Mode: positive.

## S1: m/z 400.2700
strong (>30%): 81.070 [C6H9+] 85.029 [C4H5O2+] 86.097 [C5H12N+] 119.086 [C9H11+] 133.101 [C10H13+] 311.201 [C21H27O2+ loss of H11NO4] 329.212 [C21H29O3+ loss of H9NO3] 347.222 [C21H31O4+ loss of 2 H2O + NH3] 400.270 [C21H38NO6+ precursor]
medium (5-30%): 57.070 [C4H9+] 85.065 [C5H9O+] 93.070 [C7H9+] 107.086 [C8H11+] 130.050 [C5H8NO3+] 145.101 [C11H13+] 147.117 [C11H15+] 159.117 [C12H15+] 301.217 [C20H29O2+ loss of CH9NO4]
Call: Lipid: CAR 14:2;O2 (C21H37NO6, [M+H]+). Retention 3.0 min.

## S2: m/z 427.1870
strong (>30%): 177.055 [C10H9O3+] 265.155 [C14H21N2O3+]
medium (5-30%): 72.081 [C4H10N+] 89.108 [C4H13N2+] 145.029 [C9H5O2+] 163.039 [C9H7O3+] 178.058 251.139 [C13H19N2O3+] 266.159
weak (<5%): 234.113 [C13H16NO3+] 248.129 [C14H18NO3+]
Call: Ion C23H27N2O6+, likely [M+H]+ of C23H26N2O6; structure open. (p = 1.00). Retention 3.0 min.
Ranked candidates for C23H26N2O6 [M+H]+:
  COc1cc(C=CC(=O)NCCCCNC(=O)C=Cc2ccc(O)c(O)c2)ccc1O (in silico) (0.20)
  other (0.80)

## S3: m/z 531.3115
strong (>30%): 126.022 [C2H8NO3S+] 208.064 [C7H14NO4S+] 335.238
medium (5-30%): 95.086 [C7H11+] 120.081 [C8H10N+] 121.101 [C9H13+] 145.101 [C11H13+] 159.117 [C12H15+] 199.148 [C15H19+] 209.133 227.143 [C16H19O+] 235.148 253.159 317.227 336.241 353.249 460.252 [C26H38NO4S+ loss of H9NO3] 478.263 [C26H40NO5S+ loss of 2 H2O + NH3]
Call: Tentative composition C26H47N2O7S+. (p = 0.67). Retention 3.0 min.
Ranked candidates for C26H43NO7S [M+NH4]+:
  CC(CCC(=O)NCCS(=O)(=O)O)C1CCC2C3C(=O)C(O)C4CC(O)CCC4(C)C3CCC12C (in silico) (0.14)
  other (0.86)

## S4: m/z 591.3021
strong (>30%): 116.071 [C5H10NO2+] 188.092 [C8H14NO4+] 263.139 [C14H19N2O3+] 301.176 [C14H25N2O5+] 329.171 [C15H25N2O6+]
medium (5-30%): 70.066 [C4H8N+] 74.060 [C3H8NO+] 86.097 [C5H12N+] 120.081 [C8H10N+] 126.022 160.097 [C7H14NO3+] 189.095 215.103 [C9H15N2O4+] 222.113 [C12H16NO3+] 264.143 302.180 330.174
weak (<5%): 104.107 [C5H14NO+]
Call: Ion C29H43N4O9+, likely [M+H]+ of C29H42N4O9; structure open. (p = 0.92). Retention 3.1 min.

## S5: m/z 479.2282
strong (>30%): 97.065 [C6H9O+] 303.196 [C19H27O3+]
medium (5-30%): 85.029 [C4H5O2+] 109.065 [C7H9O+] 113.023 [C5H5O3+] 141.018 [C6H5O4+] 285.185 [C19H25O2+] 304.199 305.212 [C19H29O3+]
weak (<5%): 120.081 123.081 [C8H11O+] 126.022 131.034 159.029 267.175 [C19H23O+] 269.190 287.201
Call: Ion C25H35O9+, likely [M+H]+ of C25H34O9; structure open. (p = 0.97). Retention 3.1 min.
Ranked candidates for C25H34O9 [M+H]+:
  4-Hadg, CC12CCC3C(CCC4=C(OC5OC(C(=O)O)C(O)C(O)C5O)C(=O)CCC43C)C1CCC2=O (0.07)
  CC12CCC(=O)C=C1CCC1C2CCC2(C)C(OC3OC(C(=O)O)C(O)C(O)C3O)C(=O)CC12 (in silico) (0.03)
  other (0.90)

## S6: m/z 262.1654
strong (>30%): 163.112 [C11H15O+ loss of CH9NO4] 181.123 [C11H17O2+ loss of CH7NO3] 191.107 [C12H15O2+ loss of H9NO3] 209.118 [C12H17O3+ loss of 2 H2O + NH3] 227.128 [C12H19O4+ loss of H2O + NH3]
medium (5-30%): 67.055 [C5H7+] 109.101 [C8H13+] 111.044 [C6H7O2+] 111.081 [C7H11O+] 120.081 135.117 [C10H15+] 147.117 [C11H15+] 153.128 [C10H17O+] 173.096 [C12H13O+ loss of H11NO4] 192.110 210.121 216.102 228.132
Call: Ion C12H24NO5+, likely [M+NH4]+ of C12H20O5; structure open. (p = 0.99). Retention 3.1 min.
Ranked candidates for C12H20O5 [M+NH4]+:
  4-Oxododecanedioic acid, O=C(O)CCCCCCCC(=O)CCC(=O)O (0.30)
  6-Oxododecanedioic acid, O=C(O)CCCCCC(=O)CCCCC(=O)O (0.04)
  other (0.66)

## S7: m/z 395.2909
strong (>30%): 70.066 [C4H8N+] 72.081 [C4H10N+] 79.055 [C6H7+] 81.070 [C6H9+] 93.070 [C7H9+] 95.086 [C7H11+] 121.101 [C9H13+] 126.022 177.055 [C10H9O3+] 252.233 [C16H30NO+] 271.170 342.243 [C22H32NO2+ loss of 2 H2O + NH3] 359.270 [C22H35N2O2+ loss of 2 H2O] 377.280 [C22H37N2O3+ loss of H2O] 379.297
medium (5-30%): 109.101 [C8H13+] 119.086 [C9H11+] 201.091 [C13H13O2+]
Call: Ion C22H39N2O4+, likely [M+H]+ of C22H38N2O4; structure open. (p = 0.88). Retention 3.1 min.

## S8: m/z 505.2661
strong (>30%): 86.097 [C5H12N+] 120.081 [C8H10N+]
medium (5-30%): 116.071 [C5H10NO2+] 121.084 213.160 [C11H21N2O2+] 215.139 [C10H19N2O3+] 243.134 [C11H19N2O4+] 263.139 [C14H19N2O3+]
weak (<5%): 70.066 [C4H8N+] 214.164 264.143
Call: Composition C25H37N4O7+; not identified further. Likely class: Carboxylic acids and derivatives. (p = 1.00). Retention 3.1 min.

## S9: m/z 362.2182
strong (>30%): 73.029 135.117 [C10H15+] 195.138 [C12H19O2+]
medium (5-30%): 79.055 [C6H7+] 81.070 [C6H9+] 93.070 [C7H9+] 97.065 [C6H9O+] 109.065 [C7H9O+] 115.039 [C5H7O3+] 125.060 [C7H9O2+] 133.101 [C10H13+] 136.120 139.076 [C8H11O2+] 149.133 [C11H17+] 177.128 [C12H17O+] 196.142 291.196 309.207
Call: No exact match. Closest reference: 2-[2-[(Z)-pent-2-enyl]-3-[3,4,5-trihydroxy-6-(hydroxymethyl)oxan-2-yl]oxycyclopentyl]acetic acid, CCC=CCC1C(CC(=O)O)CCC1OC1OC(CO)C(O)C(O)C1O ([M+NH4]+ 392.2279), shifted by -30.0106 (-CH2O). So [M+NH4]+ of C17H28O7. The formula is firmer than the structure. Retention 3.1 min.

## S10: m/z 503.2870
strong (>30%): 116.071 [C5H10NO2+] 120.081 [C8H10N+] 213.160 [C11H21N2O2+] 241.155 [C12H21N2O3+] 263.139 [C14H19N2O3+]
medium (5-30%): 70.066 [C4H8N+] 86.097 [C5H12N+] 112.112 [C7H14N+] 127.087 [C6H11N2O+] 169.134 [C9H17N2O+] 197.129 [C10H17N2O2+] 214.164 242.158 264.143
weak (<5%): 126.128 215.139 243.134 [C11H19N2O4+] 388.224 [C21H30N3O4+]
Call: Ion C26H39N4O6+, likely [M+H]+ of C26H38N4O6; structure open. (p = 0.94). Retention 3.1 min.

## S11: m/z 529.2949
strong (>30%): 209.133
medium (5-30%): 119.086 [C9H11+] 126.022 [C2H8NO3S+] 210.136 227.143 [C16H19O+] 315.211 333.222 351.232 476.247 [C26H38NO5S+ loss of 2 H2O + NH3]
weak (<5%): 199.148 [C15H19+] 223.149 334.225 352.236 477.251 494.258
Call: Ion C26H45N2O7S+, likely [M+NH4]+ of C26H41NO7S; structure open. (p = 0.96). Retention 3.2 min.

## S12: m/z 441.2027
strong (>30%): 177.055 [C10H9O3+ feruloyl acylium]
medium (5-30%): 145.029 [C9H5O2+] 178.058 265.155 [C14H21N2O3+]
weak (<5%): 248.128 [C14H18NO3+] 266.159
Call: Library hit: Diferuloyl putrescine; C24H28N2O6; [M+H]+; COc1cc(C=CC(=O)NCCCCNC(=O)C=Cc2ccc(O)c(OC)c2)ccc1O. Retention 3.2 min.

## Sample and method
Organism or sample type: Mus musculus
Mass spectrometer: Q Exactive
Preparation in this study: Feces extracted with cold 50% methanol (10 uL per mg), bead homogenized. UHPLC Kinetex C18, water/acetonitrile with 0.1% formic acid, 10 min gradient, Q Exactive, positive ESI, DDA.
Method: C18 positive mode DDA Q Exactive
Material: feces
Title: Maternal Infant Mouse Antibiotics
Keywords: antibiotics, milk
